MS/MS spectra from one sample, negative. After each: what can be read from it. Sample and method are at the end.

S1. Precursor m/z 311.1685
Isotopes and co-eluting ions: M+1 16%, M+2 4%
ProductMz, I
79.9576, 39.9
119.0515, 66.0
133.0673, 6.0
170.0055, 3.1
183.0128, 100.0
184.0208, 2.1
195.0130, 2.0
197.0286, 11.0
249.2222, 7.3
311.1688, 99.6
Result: [M-H]- of C11-LAS (C17H28O3S); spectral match. CCCCCCC(CCCC)c1ccc(S(=O)(=O)O)cc1 The spectrum does not place double bonds or branches. Retention time: 1.0 min. CE 53.
Peak assignments: 119.0515 C8H7O- (loss of C9H20O2S); 183.0128 C8H7O3S- (loss of C9H20); 197.0286 C9H9O3S- (loss of C8H18); 311.1688 C17H27O3S- (precursor)

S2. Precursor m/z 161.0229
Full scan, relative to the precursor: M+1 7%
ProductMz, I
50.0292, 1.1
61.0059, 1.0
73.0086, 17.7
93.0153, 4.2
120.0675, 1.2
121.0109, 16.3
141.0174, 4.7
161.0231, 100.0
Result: C7H4F3O-; most likely C7H5F3O as [M-H]-. No structure assigned. Retention time: 0.8 min. CE 53.
Candidates for C7H5F3O [M-H]-, with the chance of each: 4-Trifluoromethylphenol, Oc1ccc(C(F)(F)F)cc1 (0.32); 3-(Trifluoromethyl)phenol, Oc1cccc(C(F)(F)F)c1 (0.14); 2-(trifluoromethyl)phenol, Oc1ccccc1C(F)(F)F (0.11); something else (0.43)

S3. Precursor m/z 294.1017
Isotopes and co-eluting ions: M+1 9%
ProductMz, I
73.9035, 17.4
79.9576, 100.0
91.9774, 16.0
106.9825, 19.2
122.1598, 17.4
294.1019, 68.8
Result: Not annotated. Retention time: 4.9 min. CE 53.

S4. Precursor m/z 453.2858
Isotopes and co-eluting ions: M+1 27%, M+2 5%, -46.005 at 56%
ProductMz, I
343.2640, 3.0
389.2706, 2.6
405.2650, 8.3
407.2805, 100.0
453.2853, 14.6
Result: [M+HCOO]- of cholic acid (C24H40O5); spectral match. C1C(O)CCC2(C)C1CC(O)C1C2CC(O)C2(C)C(C(C)CCC(=O)O)CCC12. Retention time: 1.0 min. CE 53.
Peak assignments: 389.2706 C24H37O4- (loss of CH2O2 + H2O); 407.2805 C24H39O5- (loss of CH2O2); 453.2853 C25H41O7- (precursor)

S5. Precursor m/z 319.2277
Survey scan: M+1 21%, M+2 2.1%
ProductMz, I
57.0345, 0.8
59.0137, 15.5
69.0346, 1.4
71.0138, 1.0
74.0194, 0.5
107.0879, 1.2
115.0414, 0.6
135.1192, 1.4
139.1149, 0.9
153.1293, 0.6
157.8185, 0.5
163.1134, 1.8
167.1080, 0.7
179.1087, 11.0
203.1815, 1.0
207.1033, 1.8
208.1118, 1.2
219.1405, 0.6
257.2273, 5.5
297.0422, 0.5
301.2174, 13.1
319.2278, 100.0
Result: [M-H]- of FA 20:4;O, C20H32O3; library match, given at the level the spectrum supports. Retention time: 0.9 min. CE 53.
Peak assignments: 59.0137 C2H3O2-; 69.0346 C4H5O-; 107.0879 C8H11-; 135.1192 C10H15- (loss of C10H16O3); 153.1293 C10H17O- (loss of C10H14O2); 163.1134 C11H15O- (loss of C9H16O2); 179.1087 C11H15O2- (loss of C9H16O); 203.1815 C15H23- (loss of C5H8O3); 207.1033 C12H15O3- (loss of C8H16); 257.2273 C19H29- (loss of CH2O3); 301.2174 C20H29O2- (loss of H2O); 319.2278 C20H31O3- (precursor)

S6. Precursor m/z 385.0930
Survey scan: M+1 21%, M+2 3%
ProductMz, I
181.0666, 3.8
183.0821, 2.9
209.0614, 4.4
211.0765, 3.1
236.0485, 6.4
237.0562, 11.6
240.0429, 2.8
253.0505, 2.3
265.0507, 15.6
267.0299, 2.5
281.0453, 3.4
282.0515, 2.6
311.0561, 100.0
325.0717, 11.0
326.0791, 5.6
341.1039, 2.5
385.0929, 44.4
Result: The ion is C20H17O8-. Retention time: 1.5 min. CE 53.
Peak assignments: 209.0614 C14H9O2- (loss of C6H8O6); 237.0562 C15H9O3- (loss of C5H8O5); 265.0507 C16H9O4- (loss of C4H8O4); 311.0561 C17H11O6- (loss of C3H6O2); 325.0717 C18H13O6- (loss of C2H4O2); 385.0929 C20H17O8- (precursor)

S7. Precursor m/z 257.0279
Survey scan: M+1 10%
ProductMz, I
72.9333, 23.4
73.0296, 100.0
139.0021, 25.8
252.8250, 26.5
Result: The ion is C8H10NaO8-. Another ion of the same compound would help confirm this. Retention time: 2.0 min. CE 53.
Peak assignments: 73.0296 C3H5O2- (loss of C5H5NaO6); 139.0021 C4H4NaO4- (loss of C4H6O4)

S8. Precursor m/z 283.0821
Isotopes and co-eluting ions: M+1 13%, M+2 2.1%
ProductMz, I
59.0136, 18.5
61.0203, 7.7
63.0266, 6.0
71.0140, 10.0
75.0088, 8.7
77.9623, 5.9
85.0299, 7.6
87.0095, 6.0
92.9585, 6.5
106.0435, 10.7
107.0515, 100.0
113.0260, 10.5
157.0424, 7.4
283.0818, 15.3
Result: C13H15O7-; most likely C13H16O7 as [M-H]-. No structure assigned. Retention time: 4.4 min. CE 53.
Peak assignments: 59.0136 C2H3O2-; 71.0140 C3H3O2-; 75.0088 C2H3O3-; 85.0299 C4H5O2- (loss of C9H10O5); 87.0095 C3H3O3- (loss of C10H12O4); 106.0435 C7H6O-•; 107.0515 C7H7O- (loss of C6H8O6); 283.0818 C13H15O7- (precursor)

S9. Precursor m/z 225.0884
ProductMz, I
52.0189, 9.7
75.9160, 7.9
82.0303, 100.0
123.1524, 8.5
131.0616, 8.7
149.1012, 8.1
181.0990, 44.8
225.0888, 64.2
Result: C10H13N2O4-; most likely C10H14N2O4 as [M-H]-. No structure assigned. Retention time: 3.5 min. CE 53.
Peak assignments: 52.0189 C3H2N- (loss of C7H11NO4); 82.0303 C4H4NO- (loss of C6H9NO3); 131.0616 C8H7N2- (loss of C2H6O4); 181.0990 C9H13N2O2- (loss of CO2); 225.0888 C10H13N2O4- (precursor)
Candidates for C10H14N2O4 [M-H]-, with the chance of each: PyroGlu-Pro, O=C1CCC(C(=O)N2CCCC2C(=O)O)N1 (0.45); O=C(O)C1CCC(=O)N1C(=O)C1CCCN1 (0.09); CC1NC(C(=O)N2CCCC2C(=O)O)=CO1 (0.05); Cc1ocnc1C(=O)NC(C(=O)O)C(C)C (0.04); Cc1coc(C(=O)NC(C(=O)O)C(C)C)n1 (0.04); something else (0.33)

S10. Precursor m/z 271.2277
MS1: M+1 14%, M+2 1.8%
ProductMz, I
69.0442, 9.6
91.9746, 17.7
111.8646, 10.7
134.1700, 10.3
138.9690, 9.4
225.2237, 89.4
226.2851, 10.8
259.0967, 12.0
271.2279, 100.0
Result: The ion is C16H31O3-. Retention time: 1.3 min. CE 53.
Peak assignments: 225.2237 C15H29O- (loss of CH2O2); 271.2279 C16H31O3- (precursor)

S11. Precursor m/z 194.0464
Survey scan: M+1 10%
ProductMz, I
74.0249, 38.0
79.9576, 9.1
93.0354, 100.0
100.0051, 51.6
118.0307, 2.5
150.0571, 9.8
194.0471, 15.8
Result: The ion is C9H8NO4-. Retention time: 3.5 min. CE 53.
Peak assignments: 74.0249 C2H4NO2- (loss of C7H4O2); 93.0354 C6H5O- (loss of C3H3NO3); 100.0051 C3H2NO3- (loss of C6H6O); 150.0571 C8H8NO2- (loss of CO2); 194.0471 C9H8NO4- (precursor)

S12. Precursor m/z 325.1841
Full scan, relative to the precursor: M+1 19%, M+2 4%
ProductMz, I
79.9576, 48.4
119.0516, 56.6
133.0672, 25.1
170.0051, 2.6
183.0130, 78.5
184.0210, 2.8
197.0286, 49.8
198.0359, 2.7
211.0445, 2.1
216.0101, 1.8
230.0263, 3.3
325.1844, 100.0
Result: C18H29O3S-; most likely C18H30O3S as [M-H]-. No structure assigned. Retention time: 1.0 min. CE 53.
Peak assignments: 119.0516 C8H7O-; 133.0672 C9H9O- (loss of C9H20O2S); 183.0130 C8H7O3S- (loss of C10H22); 197.0286 C9H9O3S- (loss of C9H20); 325.1844 C18H29O3S- (precursor)
Candidates for C18H30O3S [M-H]-, with the chance of each: 4-dodecan-3-ylbenzenesulfonic acid, CCCCCCCCCC(CC)c1ccc(S(=O)(=O)O)cc1 (0.14); 2-dodecan-3-ylbenzenesulfonic acid, CCCCCCCCCC(CC)c1ccccc1S(=O)(=O)O (0.05); 4-dodecan-2-ylbenzenesulfonic acid, CCCCCCCCCCC(C)c1ccc(S(=O)(=O)O)cc1 (0.05); something else (0.76)

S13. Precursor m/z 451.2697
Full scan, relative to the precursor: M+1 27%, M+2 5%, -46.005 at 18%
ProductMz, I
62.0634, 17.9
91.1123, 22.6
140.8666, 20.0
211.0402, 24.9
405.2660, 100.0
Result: The ion is C25H39O7-. Retention time: 1.3 min. CE 53.
Peak assignments: 211.0402 C13H7O3-; 405.2660 C24H37O5- (loss of CH2O2)

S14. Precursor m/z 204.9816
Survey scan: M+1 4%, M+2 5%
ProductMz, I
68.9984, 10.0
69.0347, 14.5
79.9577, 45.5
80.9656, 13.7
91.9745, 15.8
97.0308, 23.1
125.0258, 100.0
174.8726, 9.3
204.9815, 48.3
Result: Best ion formula, uncertain: C6H5O6S-. Retention time: 2.6 min. CE 53.
Peak assignments: 68.9984 C3HO2- (loss of C3H4O4S); 69.0347 C4H5O- (loss of C2O5S); 80.9656 HO3S- (loss of C6H4O3); 125.0258 C6H5O3- (loss of SO3); 204.9815 C6H5O6S- (precursor)
Candidates for C6H6O6S [M-H]-, with the chance of each: 3-Hydroxy-2-methyl-4-pyrone sulfate, Cc1occc(=O)c1OS(=O)(=O)O (0.30); something else (0.70)

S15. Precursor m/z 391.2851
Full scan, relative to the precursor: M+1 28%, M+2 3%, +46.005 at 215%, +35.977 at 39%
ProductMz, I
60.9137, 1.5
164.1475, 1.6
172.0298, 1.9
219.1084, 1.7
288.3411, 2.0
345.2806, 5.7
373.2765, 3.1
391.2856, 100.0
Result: The ion is C24H39O4-. Retention time: 1.4 min. CE 53.
Peak assignments: 345.2806 C23H37O2- (loss of CH2O2); 373.2765 C24H37O3- (loss of H2O); 391.2856 C24H39O4- (precursor)

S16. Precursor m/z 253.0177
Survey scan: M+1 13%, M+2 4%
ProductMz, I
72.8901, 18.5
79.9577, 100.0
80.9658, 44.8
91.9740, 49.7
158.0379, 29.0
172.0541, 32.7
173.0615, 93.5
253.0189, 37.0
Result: C11H9O5S-; most likely C11H10O5S as [M-H]-. No structure assigned. Retention time: 2.5 min. CE 53.
Peak assignments: 80.9658 HO3S- (loss of C11H8O2); 158.0379 C10H6O2-•; 172.0541 C11H8O2-•; 173.0615 C11H9O2- (loss of SO3); 253.0189 C11H9O5S- (precursor)
Candidates for C11H10O5S [M-H]-, with the chance of each: Cc1cc(OS(=O)(=O)O)c2ccccc2c1O (in silico) (0.15); 1,4-dihydroxy-3-methylnaphthalene-2-sulfonic acid, Cc1c(S(=O)(=O)O)c(O)c2ccccc2c1O (0.06); menadione sulfonic acid, CC1(S(=O)(=O)O)CC(=O)c2ccccc2C1=O (0.04); (4-hydroxy-2-methylnaphthalen-1-yl) hydrogen sulfate, Cc1cc(O)c2ccccc2c1OS(=O)(=O)O (in silico) (0.03); something else (0.72)

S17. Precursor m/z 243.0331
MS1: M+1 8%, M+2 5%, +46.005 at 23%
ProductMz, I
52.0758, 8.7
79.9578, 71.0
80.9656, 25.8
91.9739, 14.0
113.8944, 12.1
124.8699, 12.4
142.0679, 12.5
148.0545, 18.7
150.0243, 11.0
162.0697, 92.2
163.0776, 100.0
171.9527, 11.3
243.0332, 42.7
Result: The ion is C10H11O5S-. Retention time: 2.0 min. CE 53.
Peak assignments: 80.9656 HO3S- (loss of C10H10O2); 162.0697 C10H10O2-•; 163.0776 C10H11O2- (loss of SO3); 243.0332 C10H11O5S- (precursor)

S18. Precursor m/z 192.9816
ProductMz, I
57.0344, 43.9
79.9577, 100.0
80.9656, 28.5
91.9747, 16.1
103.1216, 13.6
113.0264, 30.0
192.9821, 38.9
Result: C5H5O6S-; most likely C5H6O6S as [M-H]-. No structure assigned. Retention time: 2.0 min. CE 53.
Peak assignments: 57.0344 C3H5O- (loss of C2O5S); 80.9656 HO3S- (loss of C5H4O3); 192.9821 C5H5O6S- (precursor)

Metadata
Species: Rattus norvegicus
MS platform: Thermo Q Exactive Orbitrap
Study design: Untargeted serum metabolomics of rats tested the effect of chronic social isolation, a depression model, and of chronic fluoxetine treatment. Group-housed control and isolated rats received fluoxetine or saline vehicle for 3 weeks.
Material: serum
Health: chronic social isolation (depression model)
Time: 3 weeks treatment
Treatment: fluoxetine
Dose: 15 mg/kg/day
Dataset: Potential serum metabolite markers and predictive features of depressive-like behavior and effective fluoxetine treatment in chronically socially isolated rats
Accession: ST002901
